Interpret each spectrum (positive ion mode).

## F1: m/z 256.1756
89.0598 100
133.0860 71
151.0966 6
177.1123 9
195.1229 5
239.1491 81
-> pentaethylene glycol, OCCOCCOCCOCCOCCO; C10H22O6, [M+NH4]+. No standard was run. Class: Organooxygen compounds. RT 1.9 min.
Peak formulas, by exact mass: 239.1491 C10H23O6+; 195.1229 C8H19O5+ (*OCCOCCOCCOCCO); 177.1123 C8H17O4+ (*CCOCCOCCOCCO); 151.0966 C6H15O4+ (*OCCOCCOCCO); 133.0860 C6H13O3+ (*CCOCCOCCO); 89.0598 C4H9O2+ (*CCOCCO)
Possible structures for C10H22O6 [M+NH4]+ (probability): 0.91 pentaethylene glycol, OCCOCCOCCOCCOCCO; 0.09 other

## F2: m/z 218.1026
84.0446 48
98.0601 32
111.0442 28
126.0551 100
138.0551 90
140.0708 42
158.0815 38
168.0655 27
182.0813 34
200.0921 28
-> Composition C9H16NO5+; not identified further. RT 1.1 min.
Peak formulas, by exact mass: 200.0921 C9H14NO4+; 182.0813 C9H12NO3+; 168.0655 C8H10NO3+; 158.0815 C7H12NO3+; 140.0708 C7H10NO2+; 138.0551 C7H8NO2+; 126.0551 C6H8NO2+; 111.0442 C6H7O2+; 98.0601 C5H8NO+; 84.0446 C4H6NO+

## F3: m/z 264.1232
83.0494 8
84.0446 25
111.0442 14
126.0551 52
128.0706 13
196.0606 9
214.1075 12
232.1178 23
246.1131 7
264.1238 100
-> Composition C14H18NO4+; not identified further. RT 1.4 min.
Peak formulas, by exact mass: 264.1238 C14H18NO4+ (precursor); 246.1131 C14H16NO3+; 214.1075 C10H16NO4+; 196.0606 C9H10NO4+; 128.0706 C6H10NO2+; 126.0551 C6H8NO2+; 111.0442 C6H7O2+; 84.0446 C4H6NO+; 83.0494 C5H7O+

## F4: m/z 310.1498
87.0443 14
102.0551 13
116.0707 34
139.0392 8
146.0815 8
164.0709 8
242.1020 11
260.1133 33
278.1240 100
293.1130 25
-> C12H24NO8+; most likely C12H23NO8 as [M+H]+. No structure assigned. Class: Organooxygen compounds. RT 0.9 min.
Peak formulas, by exact mass: 278.1240 C11H20NO7+; 260.1133 C11H18NO6+; 242.1020 C11H16NO5+; 164.0709 C9H10NO2+; 146.0815 C6H12NO3+; 139.0392 C7H7O3+; 116.0707 C5H10NO2+; 102.0551 C4H8NO2+; 87.0443 C4H7O2+

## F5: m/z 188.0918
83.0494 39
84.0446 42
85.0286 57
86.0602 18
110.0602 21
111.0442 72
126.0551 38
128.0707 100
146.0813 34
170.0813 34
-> Composition C8H14NO4+; not identified further. Class: Organooxygen compounds. Possibly formed in the source. RT 1.1 min.
Peak formulas, by exact mass: 170.0813 C8H12NO3+; 146.0813 C6H12NO3+; 128.0707 C6H10NO2+; 126.0551 C6H8NO2+; 111.0442 C6H7O2+; 110.0602 C6H8NO+; 86.0602 C4H8NO+; 85.0286 C4H5O2+; 84.0446 C4H6NO+; 83.0494 C5H7O+

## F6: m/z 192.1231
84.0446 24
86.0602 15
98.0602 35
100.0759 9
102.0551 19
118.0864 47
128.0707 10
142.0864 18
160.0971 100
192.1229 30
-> Composition C8H18NO4+; not identified further. Class: Organooxygen compounds. RT 0.8 min.
Peak formulas, by exact mass: 192.1229 C8H18NO4+ (precursor); 160.0971 C7H14NO3+; 142.0864 C7H12NO2+; 128.0707 C6H10NO2+; 118.0864 C5H12NO2+; 102.0551 C4H8NO2+; 100.0759 C5H10NO+; 98.0602 C5H8NO+; 86.0602 C4H8NO+; 84.0446 C4H6NO+

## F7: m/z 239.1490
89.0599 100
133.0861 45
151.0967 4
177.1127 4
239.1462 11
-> Composition C10H23O6+; not identified further. Class: Organooxygen compounds. RT 1.1 min.
Peak formulas, by exact mass: 133.0861 C6H13O3+; 89.0599 C4H9O2+

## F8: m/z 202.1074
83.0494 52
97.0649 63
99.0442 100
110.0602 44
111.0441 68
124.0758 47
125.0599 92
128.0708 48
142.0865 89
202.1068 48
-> Composition C9H16NO4+; not identified further. Possibly formed in the source. RT 1.3 min.
Peak formulas, by exact mass: 202.1068 C9H16NO4+ (precursor); 142.0865 C7H12NO2+; 128.0708 C6H10NO2+; 125.0599 C7H9O2+; 124.0758 C7H10NO+; 111.0441 C6H7O2+; 110.0602 C6H8NO+; 99.0442 C5H7O2+; 97.0649 C6H9O+; 83.0494 C5H7O+

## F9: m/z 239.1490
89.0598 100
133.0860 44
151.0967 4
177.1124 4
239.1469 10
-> Composition C10H23O6+; not identified further. Class: Organooxygen compounds. Possibly formed in the source. RT 1.7 min.
Peak formulas, by exact mass: 239.1469 C10H23O6+ (precursor); 133.0860 C6H13O3+; 89.0598 C4H9O2+

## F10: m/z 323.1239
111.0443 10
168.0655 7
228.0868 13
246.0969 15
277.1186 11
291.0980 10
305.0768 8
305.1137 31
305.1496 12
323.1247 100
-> Composition C15H19N2O6+; not identified further. RT 1.7 min.
Peak formulas, by exact mass: 323.1247 C15H19N2O6+ (precursor); 305.1137 C15H17N2O5+; 291.0980 C14H15N2O5+; 277.1186 C14H17N2O4+; 246.0969 C10H16NO6+; 228.0868 C10H14NO5+; 168.0655 C8H10NO3+; 111.0443 C6H7O2+
Possible structures for C15H18N2O6 [M+H]+ (probability): 0.05 Dietziamide B, CC=C1NC(=O)C(C(C2=C(O)C(=CC)NC2=O)C(O)CO)=C1O; 0.05 O=C(O)C1=NC(C(=O)O)CC(C=CN2CCCCC2C(=O)O)=C1 (in silico); 0.90 other

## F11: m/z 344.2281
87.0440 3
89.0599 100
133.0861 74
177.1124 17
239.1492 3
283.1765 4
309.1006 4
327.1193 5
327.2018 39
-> heptaethylene glycol, OCCOCCOCCOCCOCCOCCOCCO; C14H30O8, [M+NH4]+. No standard was run. Class: Organooxygen compounds. RT 1.1 min.
Peak formulas, by exact mass: 327.2018 C14H31O8+; 177.1124 C8H17O4+ (*CCOCCOCCOCCO); 133.0861 C6H13O3+ (*CCOCCOCCO); 89.0599 C4H9O2+ (*CCOCCO)
Possible structures for C14H30O8 [M+NH4]+ (probability): 0.95 heptaethylene glycol, OCCOCCOCCOCCOCCOCCOCCO; 0.05 other

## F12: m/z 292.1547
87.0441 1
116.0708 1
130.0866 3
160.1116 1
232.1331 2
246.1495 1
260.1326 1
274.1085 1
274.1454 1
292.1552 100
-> Composition C16H22NO4+; not identified further. RT 0.8 min.
Peak formulas, by exact mass: 292.1552 C16H22NO4+ (precursor); 246.1495 C15H20NO2+; 232.1331 C14H18NO2+; 160.1116 C11H14N+; 130.0866 C6H12NO2+; 116.0708 C5H10NO2+; 87.0441 C4H7O2+

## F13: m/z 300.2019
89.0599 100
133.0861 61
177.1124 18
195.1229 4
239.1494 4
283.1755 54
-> Hexaethylene glycol, OCCOCCOCCOCCOCCOCCO; C12H26O7, [M+NH4]+. No standard was run. Class: Organooxygen compounds. RT 1.2 min.
Peak formulas, by exact mass: 283.1755 C12H27O7+; 133.0861 C6H13O3+ (*CCOCCOCCO); 89.0599 C4H9O2+ (*CCOCCO)
Possible structures for C12H26O7 [M+NH4]+ (probability): 0.95 Hexaethylene glycol, OCCOCCOCCOCCOCCOCCO; 0.05 other

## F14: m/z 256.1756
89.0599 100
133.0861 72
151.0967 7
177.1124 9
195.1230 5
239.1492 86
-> pentaethylene glycol, OCCOCCOCCOCCOCCO; C10H22O6, [M+NH4]+. No standard was run. Class: Organooxygen compounds. RT 1.0 min.
Peak formulas, by exact mass: 239.1492 C10H23O6+; 195.1230 C8H19O5+ (*OCCOCCOCCOCCO); 177.1124 C8H17O4+ (*CCOCCOCCOCCO); 151.0967 C6H15O4+ (*OCCOCCOCCO); 133.0861 C6H13O3+ (*CCOCCOCCO); 89.0599 C4H9O2+ (*CCOCCO)
Possible structures for C10H22O6 [M+NH4]+ (probability): 0.91 pentaethylene glycol, OCCOCCOCCOCCOCCO; 0.09 other

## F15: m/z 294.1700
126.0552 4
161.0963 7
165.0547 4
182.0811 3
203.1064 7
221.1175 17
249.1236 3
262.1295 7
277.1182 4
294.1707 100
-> Composition C16H24NO4+; not identified further. RT 1.8 min.
Peak formulas, by exact mass: 294.1707 C16H24NO4+ (precursor); 221.1175 C13H17O3+; 203.1064 C13H15O2+; 182.0811 C9H12NO3+; 165.0547 C9H9O3+; 161.0963 C11H13O+; 126.0552 C6H8NO2+

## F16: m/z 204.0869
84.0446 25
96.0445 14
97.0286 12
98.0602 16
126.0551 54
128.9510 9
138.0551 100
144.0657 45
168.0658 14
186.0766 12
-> Composition C8H14NO5+; not identified further. Possibly formed in the source. RT 0.8 min.
Peak formulas, by exact mass: 186.0766 C8H12NO4+; 168.0658 C8H10NO3+; 144.0657 C6H10NO3+; 138.0551 C7H8NO2+; 126.0551 C6H8NO2+; 98.0602 C5H8NO+; 97.0286 C5H5O2+; 96.0445 C5H6NO+; 84.0446 C4H6NO+

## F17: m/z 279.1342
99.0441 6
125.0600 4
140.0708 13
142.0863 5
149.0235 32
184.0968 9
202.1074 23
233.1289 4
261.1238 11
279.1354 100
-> Composition C14H19N2O4+; not identified further. RT 1.7 min.
Peak formulas, by exact mass: 279.1354 C14H19N2O4+ (precursor); 261.1238 C14H17N2O3+; 233.1289 C13H17N2O2+; 202.1074 C9H16NO4+; 184.0968 C9H14NO3+; 149.0235 C8H5O3+; 142.0863 C7H12NO2+; 140.0708 C7H10NO2+; 125.0600 C7H9O2+; 99.0441 C5H7O2+

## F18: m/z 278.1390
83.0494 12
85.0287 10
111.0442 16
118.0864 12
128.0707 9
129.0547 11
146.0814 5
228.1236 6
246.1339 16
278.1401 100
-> Composition C15H20NO4+; not identified further. RT 1.5 min.
Peak formulas, by exact mass: 278.1401 C15H20NO4+ (precursor); 228.1236 C11H18NO4+; 146.0814 C6H12NO3+; 129.0547 C6H9O3+; 128.0707 C6H10NO2+; 118.0864 C5H12NO2+; 111.0442 C6H7O2+; 85.0287 C4H5O2+; 83.0494 C5H7O+

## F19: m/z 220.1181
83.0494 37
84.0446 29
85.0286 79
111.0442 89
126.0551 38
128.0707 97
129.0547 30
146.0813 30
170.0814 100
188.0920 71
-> Composition C9H18NO5+; not identified further. Class: Organooxygen compounds. RT 1.1 min.
Peak formulas, by exact mass: 188.0920 C8H14NO4+; 170.0814 C8H12NO3+; 146.0813 C6H12NO3+; 129.0547 C6H9O3+; 128.0707 C6H10NO2+; 126.0551 C6H8NO2+; 111.0442 C6H7O2+; 85.0286 C4H5O2+; 84.0446 C4H6NO+; 83.0494 C5H7O+

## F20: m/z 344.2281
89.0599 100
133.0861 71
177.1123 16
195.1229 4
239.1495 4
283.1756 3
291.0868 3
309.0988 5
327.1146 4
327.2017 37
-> heptaethylene glycol, OCCOCCOCCOCCOCCOCCOCCO; C14H30O8, [M+NH4]+. No standard was run. Class: Organooxygen compounds. RT 1.9 min.
Peak formulas, by exact mass: 327.2017 C14H31O8+; 177.1123 C8H17O4+ (*CCOCCOCCOCCO); 133.0861 C6H13O3+ (*CCOCCOCCO); 89.0599 C4H9O2+ (*CCOCCO)
Possible structures for C14H30O8 [M+NH4]+ (probability): 0.95 heptaethylene glycol, OCCOCCOCCOCCOCCOCCOCCO; 0.05 other

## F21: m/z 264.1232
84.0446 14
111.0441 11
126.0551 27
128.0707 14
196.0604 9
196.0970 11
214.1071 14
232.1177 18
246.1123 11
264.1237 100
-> Composition C14H18NO4+; not identified further. RT 2.0 min.
Peak formulas, by exact mass: 264.1237 C14H18NO4+ (precursor); 246.1123 C14H16NO3+; 214.1071 C10H16NO4+; 196.0970 C10H14NO3+; 196.0604 C9H10NO4+; 128.0707 C6H10NO2+; 126.0551 C6H8NO2+; 111.0441 C6H7O2+; 84.0446 C4H6NO+

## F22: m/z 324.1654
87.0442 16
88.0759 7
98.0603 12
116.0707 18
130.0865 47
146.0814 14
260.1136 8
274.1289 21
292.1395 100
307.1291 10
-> C13H26NO8+; most likely C13H25NO8 as [M+H]+. No structure assigned. Class: Organooxygen compounds. RT 1.0 min.
Peak formulas, by exact mass: 292.1395 C12H22NO7+; 274.1289 C12H20NO6+; 260.1136 C11H18NO6+; 146.0814 C6H12NO3+; 130.0865 C6H12NO2+; 116.0707 C5H10NO2+; 98.0603 C5H8NO+; 88.0759 C4H10NO+; 87.0442 C4H7O2+

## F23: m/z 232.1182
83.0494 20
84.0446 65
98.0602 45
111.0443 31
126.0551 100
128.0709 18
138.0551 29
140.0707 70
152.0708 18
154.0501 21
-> Composition C10H18NO5+; not identified further. RT 1.5 min.
Peak formulas, by exact mass: 154.0501 C7H8NO3+; 152.0708 C8H10NO2+; 140.0707 C7H10NO2+; 138.0551 C7H8NO2+; 128.0709 C6H10NO2+; 126.0551 C6H8NO2+; 111.0443 C6H7O2+; 98.0602 C5H8NO+; 84.0446 C4H6NO+; 83.0494 C5H7O+

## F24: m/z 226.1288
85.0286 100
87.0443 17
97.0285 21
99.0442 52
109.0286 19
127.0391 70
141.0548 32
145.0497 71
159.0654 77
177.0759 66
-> C8H20NO6+; most likely C8H16O6 as [M+NH4]+. No structure assigned. Class: Organooxygen compounds. RT 1.0 min.
Peak formulas, by exact mass: 177.0759 C7H13O5+; 159.0654 C7H11O4+; 145.0497 C6H9O4+; 141.0548 C7H9O3+; 127.0391 C6H7O3+; 109.0286 C6H5O2+; 99.0442 C5H7O2+; 97.0285 C5H5O2+; 87.0443 C4H7O2+; 85.0286 C4H5O2+

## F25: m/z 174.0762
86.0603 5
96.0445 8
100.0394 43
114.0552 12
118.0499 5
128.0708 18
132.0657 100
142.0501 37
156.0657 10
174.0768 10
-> C7H12NO4+; most likely C7H11NO4 as [M+H]+. No structure assigned. RT 1.4 min.
Peak formulas, by exact mass: 174.0768 C7H12NO4+ (precursor); 156.0657 C7H10NO3+; 142.0501 C6H8NO3+; 132.0657 C5H10NO3+; 128.0708 C6H10NO2+; 118.0499 C4H8NO3+; 114.0552 C5H8NO2+; 100.0394 C4H6NO2+; 96.0445 C5H6NO+; 86.0603 C4H8NO+

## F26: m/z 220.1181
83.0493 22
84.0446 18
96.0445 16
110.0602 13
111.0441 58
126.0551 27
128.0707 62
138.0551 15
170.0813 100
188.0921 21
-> C9H18NO5+; most likely C9H17NO5 as [M+H]+. No structure assigned. Class: Organooxygen compounds. RT 1.9 min.
Peak formulas, by exact mass: 188.0921 C8H14NO4+; 170.0813 C8H12NO3+; 138.0551 C7H8NO2+; 128.0707 C6H10NO2+; 126.0551 C6H8NO2+; 111.0441 C6H7O2+; 110.0602 C6H8NO+; 96.0445 C5H6NO+; 84.0446 C4H6NO+; 83.0493 C5H7O+

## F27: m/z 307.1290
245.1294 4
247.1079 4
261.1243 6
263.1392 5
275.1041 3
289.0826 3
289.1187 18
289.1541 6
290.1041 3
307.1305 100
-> Composition C15H19N2O5+; not identified further. RT 2.0 min.
Peak formulas, by exact mass: 307.1305 C15H19N2O5+ (precursor); 289.1187 C15H17N2O4+; 263.1392 C14H19N2O3+; 261.1243 C14H17N2O3+; 247.1079 C13H15N2O3+; 245.1294 C14H17N2O2+

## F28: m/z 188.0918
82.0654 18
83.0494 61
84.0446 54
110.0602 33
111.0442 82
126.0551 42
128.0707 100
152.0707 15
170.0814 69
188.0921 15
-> Composition C8H14NO4+; not identified further. Class: Organooxygen compounds. Possibly formed in the source. RT 1.8 min.
Peak formulas, by exact mass: 188.0921 C8H14NO4+ (precursor); 170.0814 C8H12NO3+; 152.0707 C8H10NO2+; 128.0707 C6H10NO2+; 126.0551 C6H8NO2+; 111.0442 C6H7O2+; 110.0602 C6H8NO+; 84.0446 C4H6NO+; 83.0494 C5H7O+; 82.0654 C5H8N+

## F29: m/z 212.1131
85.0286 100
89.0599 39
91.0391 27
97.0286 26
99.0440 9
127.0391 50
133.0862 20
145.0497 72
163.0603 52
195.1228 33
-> C7H18NO6+; most likely C7H14O6 as [M+NH4]+. No structure assigned. Class: Organooxygen compounds. RT 0.9 min.
Peak formulas, by exact mass: 163.0603 C6H11O5+; 145.0497 C6H9O4+; 133.0862 C6H13O3+; 127.0391 C6H7O3+; 99.0440 C5H7O2+; 97.0286 C5H5O2+; 91.0391 C3H7O3+; 89.0599 C4H9O2+; 85.0286 C4H5O2+
Possible structures for C7H14O6 [M+NH4]+ (probability): 0.50 Methyl beta-galactoside, COC1OC(CO)C(O)C(O)C1O; 0.11 1-(5-hydroxy-4-methoxy-1,3-dioxan-2-yl)ethane-1,2-diol, COC1OC(C(O)CO)OCC1O; 0.39 other

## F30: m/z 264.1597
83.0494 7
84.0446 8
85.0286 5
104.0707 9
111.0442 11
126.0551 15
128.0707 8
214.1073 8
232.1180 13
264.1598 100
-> Composition C15H22NO3+; not identified further. RT 1.2 min.
Peak formulas, by exact mass: 264.1598 C15H22NO3+ (precursor); 128.0707 C6H10NO2+; 126.0551 C6H8NO2+; 111.0442 C6H7O2+; 104.0707 C4H10NO2+; 85.0286 C4H5O2+; 84.0446 C4H6NO+; 83.0494 C5H7O+

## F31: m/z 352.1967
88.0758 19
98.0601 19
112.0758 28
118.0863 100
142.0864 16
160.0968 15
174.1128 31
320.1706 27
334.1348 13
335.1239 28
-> C15H30NO8+; most likely C15H29NO8 as [M+H]+. No structure assigned. Class: Organooxygen compounds. RT 1.9 min.
Peak formulas, by exact mass: 320.1706 C14H26NO7+; 174.1128 C8H16NO3+; 160.0968 C7H14NO3+; 142.0864 C7H12NO2+; 118.0863 C5H12NO2+; 112.0758 C6H10NO+; 98.0601 C5H8NO+; 88.0758 C4H10NO+

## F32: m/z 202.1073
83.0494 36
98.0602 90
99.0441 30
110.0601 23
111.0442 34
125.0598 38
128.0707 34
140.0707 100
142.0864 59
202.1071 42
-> Composition C9H16NO4+; not identified further. Possibly formed in the source. RT 1.8 min.
Peak formulas, by exact mass: 202.1071 C9H16NO4+ (precursor); 142.0864 C7H12NO2+; 140.0707 C7H10NO2+; 128.0707 C6H10NO2+; 125.0598 C7H9O2+; 111.0442 C6H7O2+; 110.0601 C6H8NO+; 99.0441 C5H7O2+; 98.0602 C5H8NO+; 83.0494 C5H7O+

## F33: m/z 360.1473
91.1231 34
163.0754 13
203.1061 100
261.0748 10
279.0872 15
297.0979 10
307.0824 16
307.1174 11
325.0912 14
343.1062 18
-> Not annotated. RT 0.8 min.

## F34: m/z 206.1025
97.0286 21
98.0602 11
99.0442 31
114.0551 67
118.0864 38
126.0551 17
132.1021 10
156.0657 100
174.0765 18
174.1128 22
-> Composition C8H16NO5+; not identified further. RT 1.0 min.
Peak formulas, by exact mass: 174.0765 C7H12NO4+; 156.0657 C7H10NO3+; 132.1021 C6H14NO2+; 126.0551 C6H8NO2+; 118.0864 C5H12NO2+; 114.0551 C5H8NO2+; 99.0442 C5H7O2+; 98.0602 C5H8NO+; 97.0286 C5H5O2+

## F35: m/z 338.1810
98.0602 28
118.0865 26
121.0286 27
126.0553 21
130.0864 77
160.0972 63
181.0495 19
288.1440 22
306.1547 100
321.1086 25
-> C14H28NO8+; most likely C14H27NO8 as [M+H]+. No structure assigned. Class: Organooxygen compounds. RT 1.2 min.
Peak formulas, by exact mass: 306.1547 C13H24NO7+; 288.1440 C13H22NO6+; 181.0495 C9H9O4+; 160.0972 C7H14NO3+; 130.0864 C6H12NO2+; 126.0553 C6H8NO2+; 121.0286 C7H5O2+; 118.0865 C5H12NO2+; 98.0602 C5H8NO+

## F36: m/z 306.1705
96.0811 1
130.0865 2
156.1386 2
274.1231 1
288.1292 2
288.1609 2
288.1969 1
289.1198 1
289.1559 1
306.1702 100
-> Composition C17H24NO4+; not identified further. RT 0.7 min.
Peak formulas, by exact mass: 306.1702 C17H24NO4+ (precursor); 156.1386 C9H18NO+; 130.0865 C6H12NO2+; 96.0811 C6H10N+

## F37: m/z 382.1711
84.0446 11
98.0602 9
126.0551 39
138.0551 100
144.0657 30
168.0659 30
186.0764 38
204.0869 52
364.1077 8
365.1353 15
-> C15H28NO10+; most likely C15H27NO10 as [M+H]+. No structure assigned. Class: Organooxygen compounds. RT 1.2 min.
Peak formulas, by exact mass: 204.0869 C8H14NO5+; 186.0764 C8H12NO4+; 168.0659 C8H10NO3+; 144.0657 C6H10NO3+; 138.0551 C7H8NO2+; 126.0551 C6H8NO2+; 98.0602 C5H8NO+; 84.0446 C4H6NO+

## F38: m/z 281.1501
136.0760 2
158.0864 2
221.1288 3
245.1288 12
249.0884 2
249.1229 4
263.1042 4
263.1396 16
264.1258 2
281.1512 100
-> Composition C14H21N2O4+; not identified further. RT 0.7 min.
Peak formulas, by exact mass: 281.1512 C14H21N2O4+ (precursor); 263.1396 C14H19N2O3+; 249.1229 C13H17N2O3+; 245.1288 C14H17N2O2+; 221.1288 C12H17N2O2+; 136.0760 C8H10NO+

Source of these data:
Source given for the study: Ocean Environmental Samples
Acquired on: Q Exactive
Method: Q Exactive LC-MS
Data set: 220420 PlumesBlooms EnvMetabOrbi
Keywords: Ocean
MassIVE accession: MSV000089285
